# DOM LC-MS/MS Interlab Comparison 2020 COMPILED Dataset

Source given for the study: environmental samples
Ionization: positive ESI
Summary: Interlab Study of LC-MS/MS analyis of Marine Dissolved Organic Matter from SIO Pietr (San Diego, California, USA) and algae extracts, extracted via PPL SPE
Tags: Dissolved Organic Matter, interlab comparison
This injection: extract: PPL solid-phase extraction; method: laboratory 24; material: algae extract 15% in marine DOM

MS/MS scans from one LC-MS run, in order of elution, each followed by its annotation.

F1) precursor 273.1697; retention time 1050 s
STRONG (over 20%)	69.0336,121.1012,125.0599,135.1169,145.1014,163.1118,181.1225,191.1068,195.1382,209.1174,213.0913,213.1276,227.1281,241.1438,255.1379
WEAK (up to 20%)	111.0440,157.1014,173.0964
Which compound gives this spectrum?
Likely formula C14H24O5 ([M+H]+, ion C14H25O5+). (p = 0.94).
Assigned peaks: 69.0336 C4H5O+; 111.0440 C6H7O2+; 121.1012 C9H13+; 125.0599 C7H9O2+; 135.1169 C10H15+; 145.1014 C11H13+; 157.1014 C12H13+; 163.1118 C11H15O+; 173.0964 C12H13O+; 181.1225 C11H17O2+ loss of C3H8O3; 191.1068 C12H15O2+ loss of C2H10O3; 195.1382 C12H19O2+ loss of C2H6O3; 209.1174 C12H17O3+ loss of C2H8O2; 227.1281 C12H19O4+ loss of C2H6O; 241.1438 C13H21O4+ loss of CH4O

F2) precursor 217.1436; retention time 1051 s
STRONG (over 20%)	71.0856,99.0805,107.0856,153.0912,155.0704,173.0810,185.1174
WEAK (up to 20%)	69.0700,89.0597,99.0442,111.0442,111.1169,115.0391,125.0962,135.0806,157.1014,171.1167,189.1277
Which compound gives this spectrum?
Likely formula C11H20O4 ([M+H]+, ion C11H21O4+). (p = 0.96).
Assigned peaks: 69.0700 C5H9+; 71.0856 C5H11+; 89.0597 C4H9O2+; 99.0442 C5H7O2+; 99.0805 C6H11O+; 107.0856 C8H11+; 111.0442 C6H7O2+; 111.1169 C8H15+; 115.0391 C5H7O3+; 125.0962 C8H13O+ loss of C3H8O3; 135.0806 C9H11O+ loss of C2H10O3; 153.0912 C9H13O2+ loss of C2H8O2; 155.0704 C8H11O3+ loss of C3H10O; 173.0810 C8H13O4+ loss of C3H8; 185.1174 C10H17O3+ loss of CH4O

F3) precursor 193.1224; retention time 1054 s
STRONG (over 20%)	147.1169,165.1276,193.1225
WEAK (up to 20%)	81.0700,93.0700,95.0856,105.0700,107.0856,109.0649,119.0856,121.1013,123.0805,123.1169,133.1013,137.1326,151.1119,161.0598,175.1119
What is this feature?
Composition C12H17O2+; not identified further. (p = 1.00).
Assigned peaks: 81.0700 C6H9+; 93.0700 C7H9+; 95.0856 C7H11+ loss of C5H6O2; 105.0700 C8H9+ loss of C4H8O2; 107.0856 C8H11+ loss of C4H6O2; 109.0649 C7H9O+ loss of C5H8O; 119.0856 C9H11+ loss of C3H6O2; 121.1013 C9H13+ loss of C3H4O2; 123.0805 C8H11O+ loss of C4H6O; 133.1013 C10H13+ loss of C2H4O2; 147.1169 C11H15+ loss of CH2O2; 151.1119 C10H15O+ loss of C2H2O; 165.1276 C11H17O+ loss of CO; 175.1119 C12H15O+ loss of H2O; 193.1225 C12H17O2+ precursor

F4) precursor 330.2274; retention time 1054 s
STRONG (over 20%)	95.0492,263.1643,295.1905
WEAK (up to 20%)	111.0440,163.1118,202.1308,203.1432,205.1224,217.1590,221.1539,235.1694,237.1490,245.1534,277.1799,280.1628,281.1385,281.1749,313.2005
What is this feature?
Composition C17H32NO5+; not identified further. (p = 1.00).
Assigned peaks: 95.0492 C6H7O+; 111.0440 C6H7O2+; 217.1590 C15H21O+; 221.1539 C14H21O2+; 235.1694 C15H23O2+ loss of C2H9NO3; 245.1534 C16H21O2+ loss of CH11NO3; 263.1643 C16H23O3+ loss of CH9NO2; 281.1749 C16H25O4+ loss of CH7NO; 295.1905 C17H27O4+ loss of H2O + NH3

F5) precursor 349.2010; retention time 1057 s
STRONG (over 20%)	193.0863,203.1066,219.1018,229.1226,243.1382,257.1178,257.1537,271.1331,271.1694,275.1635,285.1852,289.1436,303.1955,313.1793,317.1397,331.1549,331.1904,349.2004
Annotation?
Likely formula C20H28O5 ([M+H]+, ion C20H29O5+). (p = 0.81).
Assigned peaks: 193.0863 C11H13O3+; 203.1066 C13H15O2+; 219.1018 C13H15O3+; 229.1226 C15H17O2+; 243.1382 C16H19O2+; 257.1537 C17H21O2+ loss of C3H8O3; 271.1331 C17H19O3+ loss of C3H10O2; 271.1694 C18H23O2+ loss of C2H6O3; 275.1635 C17H23O3+ loss of C3H6O2; 285.1852 C19H25O2+ loss of CH2O2 + H2O; 289.1436 C17H21O4+ loss of C3H8O; 303.1955 C19H27O3+ loss of CH2O2; 313.1793 C20H25O3+ loss of 2 H2O; 331.1904 C20H27O4+ loss of H2O; 349.2004 C20H29O5+ precursor

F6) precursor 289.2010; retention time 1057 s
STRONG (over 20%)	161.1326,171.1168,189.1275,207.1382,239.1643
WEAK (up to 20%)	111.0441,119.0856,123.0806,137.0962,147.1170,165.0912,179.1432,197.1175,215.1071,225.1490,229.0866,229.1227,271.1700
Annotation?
Likely formula C15H28O5 ([M+H]+, ion C15H29O5+). (p = 0.97).
Assigned peaks: 111.0441 C6H7O2+; 119.0856 C9H11+; 123.0806 C8H11O+; 137.0962 C9H13O+; 147.1170 C11H15+; 161.1326 C12H17+; 171.1168 C13H15+; 179.1432 C12H19O+; 189.1275 C13H17O+; 207.1382 C13H19O2+ loss of C2H10O3; 225.1490 C13H21O3+ loss of C2H8O2; 239.1643 C14H23O3+ loss of CH6O2

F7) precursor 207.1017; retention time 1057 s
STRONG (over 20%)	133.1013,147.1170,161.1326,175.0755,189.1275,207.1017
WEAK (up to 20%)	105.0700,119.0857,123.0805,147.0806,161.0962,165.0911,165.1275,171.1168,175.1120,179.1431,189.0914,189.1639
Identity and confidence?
Composition C12H15O3+; not identified further. (p = 0.99).
Assigned peaks: 105.0700 C8H9+; 119.0857 C9H11+ loss of C3H4O3; 123.0805 C8H11O+ loss of C4H4O2; 133.1013 C10H13+ loss of C2H2O3; 147.0806 C10H11O+ loss of C2H4O2; 161.0962 C11H13O+ loss of CH2O2; 165.0911 C10H13O2+ loss of C2H2O; 175.0755 C11H11O2+ loss of CH4O; 189.0914 C12H13O2+ loss of H2O; 207.1017 C12H15O3+ precursor

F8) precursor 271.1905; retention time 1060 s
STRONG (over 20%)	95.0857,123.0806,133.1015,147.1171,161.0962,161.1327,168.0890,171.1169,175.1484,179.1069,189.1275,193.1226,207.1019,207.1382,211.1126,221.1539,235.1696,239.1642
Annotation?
Composition C15H27O4+; not identified further. (p = 1.00).
Assigned peaks: 95.0857 C7H11+; 123.0806 C8H11O+; 133.1015 C10H13+; 147.1171 C11H15+; 161.1327 C12H17+; 171.1169 C13H15+; 175.1484 C13H19+ loss of C2H8O4; 189.1275 C13H17O+ loss of C2H10O3; 193.1226 C12H17O2+ loss of C3H10O2; 207.1382 C13H19O2+ loss of C2H8O2; 221.1539 C14H21O2+ loss of CH6O2; 235.1696 C15H23O2+ loss of 2 H2O; 239.1642 C14H23O3+ loss of CH4O

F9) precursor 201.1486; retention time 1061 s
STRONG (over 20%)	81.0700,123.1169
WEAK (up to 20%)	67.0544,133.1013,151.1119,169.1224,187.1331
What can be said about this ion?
Composition C11H21O3+; not identified further. (p = 1.00).
Assigned peaks: 67.0544 C5H7+; 81.0700 C6H9+; 123.1169 C9H15+ loss of C2H6O3; 133.1013 C10H13+ loss of CH8O3; 151.1119 C10H15O+ loss of CH6O2; 169.1224 C10H17O2+ loss of CH4O; 187.1331 C10H19O3+ loss of CH2

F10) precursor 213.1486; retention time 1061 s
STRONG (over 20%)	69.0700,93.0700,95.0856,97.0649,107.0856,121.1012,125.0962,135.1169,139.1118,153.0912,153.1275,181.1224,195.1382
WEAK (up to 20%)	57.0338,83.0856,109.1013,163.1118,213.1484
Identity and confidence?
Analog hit: Methyl jasmonate | CCC=CCC1C(=O)CCC1CC(=O)OC | [M+H]+ | delta -12.0000 | -C. Likely C12H20O3, observed as [M+H]+. The link is tentative.
Assigned peaks: 57.0338 C3H5O+; 69.0700 C5H9+; 83.0856 C6H11+; 93.0700 C7H9+; 95.0856 C7H11+; 97.0649 C6H9O+; 107.0856 C8H11+; 109.1013 C8H13+; 121.1012 C9H13+ loss of C3H8O3; 135.1169 C10H15+ loss of C2H6O3; 139.1118 C9H15O+ loss of C3H6O2; 153.0912 C9H13O2+ loss of C3H8O; 153.1275 C10H17O+ loss of C2H4O2; 163.1118 C11H15O+ loss of CH6O2; 181.1224 C11H17O2+ loss of CH4O; 195.1382 C12H19O2+ loss of H2O; 213.1484 C12H21O3+ precursor

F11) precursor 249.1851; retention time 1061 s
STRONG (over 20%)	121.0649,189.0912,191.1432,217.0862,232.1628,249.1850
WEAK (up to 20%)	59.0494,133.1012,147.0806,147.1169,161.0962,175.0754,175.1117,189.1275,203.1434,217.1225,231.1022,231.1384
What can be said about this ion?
Composition C16H25O2+; not identified further. (p = 0.99).
Assigned peaks: 59.0494 C3H7O+; 121.0649 C8H9O+; 133.1012 C10H13+; 147.0806 C10H11O+; 147.1169 C11H15+; 161.0962 C11H13O+ loss of C5H12O; 175.1117 C12H15O+ loss of C4H10O; 189.1275 C13H17O+ loss of C3H8O; 191.1432 C13H19O+ loss of C3H6O; 203.1434 C14H19O+ loss of C2H6O; 249.1850 C16H25O2+ precursor

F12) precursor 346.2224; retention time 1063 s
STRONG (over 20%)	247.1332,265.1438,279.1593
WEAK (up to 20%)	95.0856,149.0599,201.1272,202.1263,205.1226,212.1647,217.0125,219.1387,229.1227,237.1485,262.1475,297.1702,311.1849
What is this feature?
Likely formula C17H28O6 ([M+NH4]+, ion C17H32NO6+). (p = 0.98).
Assigned peaks: 149.0599 C9H9O2+; 201.1272 C14H17O+; 212.1647 C12H22NO2+; 219.1387 C14H19O2+; 229.1227 C15H17O2+; 247.1332 C15H19O3+ loss of C2H13NO3; 265.1438 C15H21O4+ loss of C2H11NO2; 279.1593 C16H23O4+ loss of CH9NO2; 297.1702 C16H25O5+ loss of CH7NO; 311.1849 C17H27O5+ loss of H2O + NH3

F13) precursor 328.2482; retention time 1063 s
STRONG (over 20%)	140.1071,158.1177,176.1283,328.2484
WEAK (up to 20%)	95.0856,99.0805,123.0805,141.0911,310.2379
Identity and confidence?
C18H33NO4, [M+H]+: CC(C)CC1NC(=O)CCCCCCCC(C)OC(=O)CC1O or an isomer (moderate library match).
Assigned peaks: 123.0805 C8H11O+; 140.1071 C8H14NO+; 158.1177 C8H16NO2+; 176.1283 C8H18NO3+; 310.2379 C18H32NO3+ loss of H2O; 328.2484 C18H34NO4+ precursor

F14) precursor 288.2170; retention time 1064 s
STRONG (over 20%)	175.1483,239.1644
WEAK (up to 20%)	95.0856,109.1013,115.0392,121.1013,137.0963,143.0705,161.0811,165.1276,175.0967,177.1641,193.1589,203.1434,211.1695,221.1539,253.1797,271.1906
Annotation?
Composition C15H30NO4+; not identified further. (p = 1.00).
Assigned peaks: 95.0856 C7H11+; 109.1013 C8H13+; 115.0392 C5H7O3+; 121.1013 C9H13+; 137.0963 C9H13O+; 143.0705 C7H11O3+; 161.0811 C7H13O4+; 175.0967 C8H15O4+; 175.1483 C13H19+; 177.1641 C13H21+; 193.1589 C13H21O+ loss of C2H9NO3; 211.1695 C13H23O2+ loss of C2H7NO2; 221.1539 C14H21O2+ loss of CH9NO2; 239.1644 C14H23O3+ loss of CH7NO; 253.1797 C15H25O3+ loss of H2O + NH3; 271.1906 C15H27O4+ loss of NH3

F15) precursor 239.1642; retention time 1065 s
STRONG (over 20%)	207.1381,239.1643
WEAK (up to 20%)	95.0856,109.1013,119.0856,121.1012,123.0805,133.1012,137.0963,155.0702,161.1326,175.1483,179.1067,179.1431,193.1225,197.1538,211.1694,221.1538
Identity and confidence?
Composition C14H23O3+; not identified further. (p = 1.00) Possibly an in-source product of F14.
Assigned peaks: 95.0856 C7H11+; 109.1013 C8H13+; 119.0856 C9H11+; 121.1012 C9H13+; 123.0805 C8H11O+; 133.1012 C10H13+; 137.0963 C9H13O+; 155.0702 C8H11O3+ loss of C6H12; 161.1326 C12H17+ loss of C2H6O3; 175.1483 C13H19+ loss of CH2O2 + H2O; 179.1067 C11H15O2+ loss of C3H8O; 179.1431 C12H19O+ loss of C2H4O2; 193.1225 C12H17O2+ loss of C2H6O; 197.1538 C12H21O2+ loss of C2H2O; 207.1381 C13H19O2+ loss of CH4O; 211.1694 C13H23O2+ loss of CO; 221.1538 C14H21O2+ loss of H2O; 239.1643 C14H23O3+ precursor

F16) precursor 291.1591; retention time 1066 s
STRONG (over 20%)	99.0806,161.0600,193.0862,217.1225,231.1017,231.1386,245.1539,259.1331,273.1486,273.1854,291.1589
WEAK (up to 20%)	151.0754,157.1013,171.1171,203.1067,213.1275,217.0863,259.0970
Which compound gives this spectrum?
Composition C17H23O4+; not identified further. (p = 1.00).
Assigned peaks: 99.0806 C6H11O+; 151.0754 C9H11O2+; 157.1013 C12H13+; 161.0600 C10H9O2+; 171.1171 C13H15+; 193.0862 C11H13O3+ loss of C6H10O; 203.1067 C13H15O2+ loss of C4H8O2; 213.1275 C15H17O+ loss of C2H6O3; 217.0863 C13H13O3+ loss of C4H10O; 217.1225 C14H17O2+ loss of C3H6O2; 231.1017 C14H15O3+ loss of C3H8O; 231.1386 C15H19O2+ loss of C2H4O2; 245.1539 C16H21O2+ loss of CH2O2; 259.1331 C16H19O3+ loss of CH4O; 273.1486 C17H21O3+ loss of H2O; 291.1589 C17H23O4+ precursor

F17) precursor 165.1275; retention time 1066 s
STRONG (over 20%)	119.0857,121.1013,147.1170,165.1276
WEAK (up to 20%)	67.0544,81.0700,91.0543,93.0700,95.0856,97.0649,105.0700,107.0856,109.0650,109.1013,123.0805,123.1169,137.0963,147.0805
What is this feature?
Composition C11H17O+; not identified further. Class: Organooxygen compounds. (p = 1.00).
Assigned peaks: 67.0544 C5H7+ loss of C6H10O; 81.0700 C6H9+ loss of C5H8O; 91.0543 C7H7+ loss of C4H10O; 93.0700 C7H9+ loss of C4H8O; 95.0856 C7H11+ loss of C4H6O; 97.0649 C6H9O+ loss of C5H8; 105.0700 C8H9+ loss of C3H8O; 107.0856 C8H11+ loss of C3H6O; 109.0650 C7H9O+ loss of C4H8; 109.1013 C8H13+ loss of C3H4O; 119.0857 C9H11+ loss of C2H6O; 121.1013 C9H13+ loss of C2H4O; 123.0805 C8H11O+ loss of C3H6; 123.1169 C9H15+ loss of C2H2O; 137.0963 C9H13O+ loss of C2H4; 147.1170 C11H15+ loss of H2O; 165.1276 C11H17O+ precursor

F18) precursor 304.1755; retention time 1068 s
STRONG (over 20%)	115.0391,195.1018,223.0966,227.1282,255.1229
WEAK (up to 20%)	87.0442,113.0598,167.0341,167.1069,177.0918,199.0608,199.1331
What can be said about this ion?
Composition C14H26NO6+; not identified further. (p = 1.00).
Assigned peaks: 87.0442 C4H7O2+; 115.0391 C5H7O3+; 167.0341 C8H7O4+; 167.1069 C10H15O2+; 195.1018 C11H15O3+; 199.1331 C11H19O3+; 223.0966 C12H15O4+ loss of C2H11NO2; 227.1282 C12H19O4+ loss of C2H7NO2; 255.1229 C13H19O5+ loss of CH7NO

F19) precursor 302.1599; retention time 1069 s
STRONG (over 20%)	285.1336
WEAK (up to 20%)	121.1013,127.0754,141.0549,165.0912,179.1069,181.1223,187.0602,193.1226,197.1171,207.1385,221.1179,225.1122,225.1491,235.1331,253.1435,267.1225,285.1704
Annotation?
Likely formula C14H20O6 ([M+NH4]+, ion C14H24NO6+). (p = 0.93).
Assigned peaks: 121.1013 C9H13+; 127.0754 C7H11O2+; 141.0549 C7H9O3+; 165.0912 C10H13O2+; 179.1069 C11H15O2+; 181.1223 C11H17O2+; 187.0602 C8H11O5+; 193.1226 C12H17O2+; 197.1171 C11H17O3+; 207.1385 C13H19O2+ loss of CH5NO4; 221.1179 C13H17O3+ loss of CH7NO3; 225.1122 C12H17O4+ loss of C2H7NO2; 225.1491 C13H21O3+ loss of CH3NO3; 267.1225 C14H19O5+ loss of H2O + NH3; 285.1336 C14H21O6+ loss of NH3

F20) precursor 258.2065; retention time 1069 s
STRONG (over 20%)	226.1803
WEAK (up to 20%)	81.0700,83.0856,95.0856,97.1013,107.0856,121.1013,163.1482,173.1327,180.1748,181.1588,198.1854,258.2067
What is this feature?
Composition C14H28NO3+; not identified further. Class: Fatty Acyls. (p = 1.00).
Assigned peaks: 81.0700 C6H9+; 83.0856 C6H11+; 95.0856 C7H11+; 107.0856 C8H11+; 163.1482 C12H19+ loss of C2H9NO3; 173.1327 C13H17+ loss of CH11NO3; 180.1748 C12H22N+ loss of C2H6O3; 181.1588 C12H21O+ loss of C2H7NO2; 198.1854 C12H24NO+ loss of C2H4O2; 226.1803 C13H24NO2+ loss of CH4O; 258.2067 C14H28NO3+ precursor

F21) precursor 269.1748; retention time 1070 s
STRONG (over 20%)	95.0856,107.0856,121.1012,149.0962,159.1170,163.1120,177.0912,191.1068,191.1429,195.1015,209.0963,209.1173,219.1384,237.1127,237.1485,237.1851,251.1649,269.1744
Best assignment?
Composition C15H25O4+; not identified further. (p = 1.00).
Assigned peaks: 95.0856 C7H11+; 107.0856 C8H11+; 121.1012 C9H13+; 149.0962 C10H13O+; 159.1170 C12H15+; 163.1120 C11H15O+; 191.1068 C12H15O2+ loss of C3H10O2; 191.1429 C13H19O+ loss of C2H6O3; 195.1015 C11H15O3+ loss of C4H10O; 209.1173 C12H17O3+ loss of C3H8O; 219.1384 C14H19O2+ loss of CH6O2; 237.1485 C14H21O3+ loss of CH4O; 251.1649 C15H23O3+ loss of H2O; 269.1744 C15H25O4+ precursor

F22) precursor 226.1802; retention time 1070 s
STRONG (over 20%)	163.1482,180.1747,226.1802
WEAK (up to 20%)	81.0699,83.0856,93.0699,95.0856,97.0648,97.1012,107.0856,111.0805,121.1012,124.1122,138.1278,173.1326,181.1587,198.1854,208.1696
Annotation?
Composition C13H24NO2+; not identified further. (p = 1.00) Possibly an in-source product of F20.
Assigned peaks: 81.0699 C6H9+; 83.0856 C6H11+; 93.0699 C7H9+; 95.0856 C7H11+; 97.0648 C6H9O+; 97.1012 C7H13+; 107.0856 C8H11+; 111.0805 C7H11O+; 121.1012 C9H13+; 124.1122 C8H14N+; 138.1278 C9H16N+ loss of C4H8O2; 163.1482 C12H19+ loss of CH5NO2; 173.1326 C13H17+ loss of 2 H2O + NH3; 180.1747 C12H22N+ loss of CH2O2; 181.1587 C12H21O+ loss of CH3NO; 198.1854 C12H24NO+ loss of CO; 208.1696 C13H22NO+ loss of H2O; 226.1802 C13H24NO2+ precursor

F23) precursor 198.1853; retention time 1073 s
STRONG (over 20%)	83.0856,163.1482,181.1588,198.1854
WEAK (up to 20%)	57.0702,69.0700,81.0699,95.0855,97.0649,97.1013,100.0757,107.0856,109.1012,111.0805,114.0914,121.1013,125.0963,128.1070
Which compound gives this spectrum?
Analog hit: 12-Hydroxy lauric acid | O=C(O)CCCCCCCCCCCO | [M+H-H2O]+ | delta -0.9840 | +HN -O. Ion formula C12H24NO+. Probably O replaced by NH (such as acid to amide); the site is not known.
Assigned peaks: 57.0702 C4H9+; 69.0700 C5H9+; 81.0699 C6H9+; 83.0856 C6H11+; 95.0855 C7H11+; 97.0649 C6H9O+; 97.1013 C7H13+; 100.0757 C5H10NO+ loss of C7H14; 107.0856 C8H11+ loss of C4H13NO; 109.1012 C8H13+ loss of C4H11NO; 111.0805 C7H11O+ loss of C5H13N; 114.0914 C6H12NO+ loss of C6H12; 121.1013 C9H13+ loss of C3H11NO; 125.0963 C8H13O+ loss of C4H11N; 128.1070 C7H14NO+ loss of C5H10; 163.1482 C12H19+ loss of H2O + NH3; 181.1588 C12H21O+ loss of NH3; 198.1854 C12H24NO+ precursor

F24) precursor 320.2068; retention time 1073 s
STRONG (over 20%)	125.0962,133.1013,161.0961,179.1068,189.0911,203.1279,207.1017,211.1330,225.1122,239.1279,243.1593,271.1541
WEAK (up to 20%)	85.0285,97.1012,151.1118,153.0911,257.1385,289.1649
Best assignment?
Composition C15H30NO6+; not identified further. (p = 1.00).
Assigned peaks: 85.0285 C4H5O2+; 97.1012 C7H13+; 125.0962 C8H13O+; 133.1013 C10H13+; 151.1118 C10H15O+; 153.0911 C9H13O2+; 161.0961 C11H13O+; 189.0911 C12H13O2+; 203.1279 C10H19O4+; 207.1017 C12H15O3+; 211.1330 C12H19O3+; 225.1122 C12H17O4+ loss of C3H13NO2; 239.1279 C13H19O4+ loss of C2H11NO2; 243.1593 C13H23O4+ loss of C2H7NO2; 257.1385 C13H21O5+ loss of C2H9NO; 271.1541 C14H23O5+ loss of CH7NO; 289.1649 C14H25O6+ loss of CH5N

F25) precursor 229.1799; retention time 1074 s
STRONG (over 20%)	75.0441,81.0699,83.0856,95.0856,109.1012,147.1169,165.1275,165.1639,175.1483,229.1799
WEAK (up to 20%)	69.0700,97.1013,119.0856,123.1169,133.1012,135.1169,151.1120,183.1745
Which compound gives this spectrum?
Likely formula C13H24O3 ([M+H]+, ion C13H25O3+). (p = 0.91).
Assigned peaks: 69.0700 C5H9+; 75.0441 C3H7O2+; 81.0699 C6H9+; 83.0856 C6H11+; 95.0856 C7H11+; 97.1013 C7H13+; 109.1012 C8H13+; 119.0856 C9H11+; 123.1169 C9H15+; 133.1012 C10H13+ loss of C3H12O3; 135.1169 C10H15+ loss of C3H10O3; 147.1169 C11H15+ loss of C2H10O3; 151.1120 C10H15O+ loss of C3H10O2; 165.1275 C11H17O+ loss of C2H8O2; 165.1639 C12H21+ loss of CH2O2 + H2O; 175.1483 C13H19+ loss of 3 H2O; 183.1745 C12H23O+ loss of CH2O2; 229.1799 C13H25O3+ precursor

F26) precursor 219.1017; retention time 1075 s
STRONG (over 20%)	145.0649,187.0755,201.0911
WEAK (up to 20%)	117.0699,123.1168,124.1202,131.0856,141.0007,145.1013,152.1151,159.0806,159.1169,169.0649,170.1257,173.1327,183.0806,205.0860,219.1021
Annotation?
Composition C13H15O3+; not identified further. (p = 0.99).
Assigned peaks: 117.0699 C9H9+; 131.0856 C10H11+ loss of C3H4O3; 145.0649 C10H9O+ loss of C3H6O2; 159.0806 C11H11O+ loss of C2H4O2; 169.0649 C12H9O+ loss of CH6O2; 183.0806 C13H11O+ loss of 2 H2O; 187.0755 C12H11O2+ loss of CH4O; 201.0911 C13H13O2+ loss of H2O; 205.0860 C12H13O3+ loss of CH2; 219.1021 C13H15O3+ precursor

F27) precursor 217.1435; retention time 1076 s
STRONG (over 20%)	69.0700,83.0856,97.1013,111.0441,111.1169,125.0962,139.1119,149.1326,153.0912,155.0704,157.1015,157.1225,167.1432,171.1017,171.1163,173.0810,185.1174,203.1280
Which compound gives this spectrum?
Composition C11H21O4+; not identified further. May be an in-source fragment. (p = 0.99).
Assigned peaks: 69.0700 C5H9+; 83.0856 C6H11+; 97.1013 C7H13+; 111.0441 C6H7O2+; 111.1169 C8H15+; 125.0962 C8H13O+ loss of C3H8O3; 139.1119 C9H15O+ loss of C2H6O3; 153.0912 C9H13O2+ loss of C2H8O2; 155.0704 C8H11O3+ loss of C3H10O; 157.1225 C9H17O2+ loss of C2H4O2; 171.1017 C9H15O3+ loss of C2H6O; 173.0810 C8H13O4+ loss of C3H8; 185.1174 C10H17O3+ loss of CH4O; 203.1280 C10H19O4+ loss of CH2

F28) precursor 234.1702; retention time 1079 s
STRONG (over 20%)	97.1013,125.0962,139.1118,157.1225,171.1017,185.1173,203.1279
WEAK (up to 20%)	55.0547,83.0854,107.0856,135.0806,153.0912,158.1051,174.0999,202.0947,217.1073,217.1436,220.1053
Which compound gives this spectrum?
Likely formula C11H20O4 ([M+NH4]+, ion C11H24NO4+). (p = 0.98).
Assigned peaks: 83.0854 C6H11+; 97.1013 C7H13+; 107.0856 C8H11+; 125.0962 C8H13O+; 135.0806 C9H11O+ loss of C2H13NO3; 139.1118 C9H15O+ loss of C2H9NO3; 153.0912 C9H13O2+ loss of C2H11NO2; 157.1225 C9H17O2+ loss of C2H7NO2; 171.1017 C9H15O3+ loss of C2H9NO; 185.1173 C10H17O3+ loss of CH7NO; 203.1279 C10H19O4+ loss of CH5N; 217.1436 C11H21O4+ loss of NH3

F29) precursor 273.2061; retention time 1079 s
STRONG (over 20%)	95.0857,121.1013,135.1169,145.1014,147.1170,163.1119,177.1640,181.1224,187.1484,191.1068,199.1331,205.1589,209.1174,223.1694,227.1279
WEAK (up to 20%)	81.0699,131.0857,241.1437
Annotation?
Likely formula C15H28O4 ([M+H]+, ion C15H29O4+). (p = 0.99).
Assigned peaks: 81.0699 C6H9+; 95.0857 C7H11+; 121.1013 C9H13+; 131.0857 C10H11+; 135.1169 C10H15+; 145.1014 C11H13+; 147.1170 C11H15+; 177.1640 C13H21+ loss of C2H8O4; 187.1484 C14H19+ loss of CH10O4; 199.1331 C11H19O3+ loss of C4H10O; 205.1589 C14H21O+ loss of CH8O3; 223.1694 C14H23O2+ loss of CH6O2
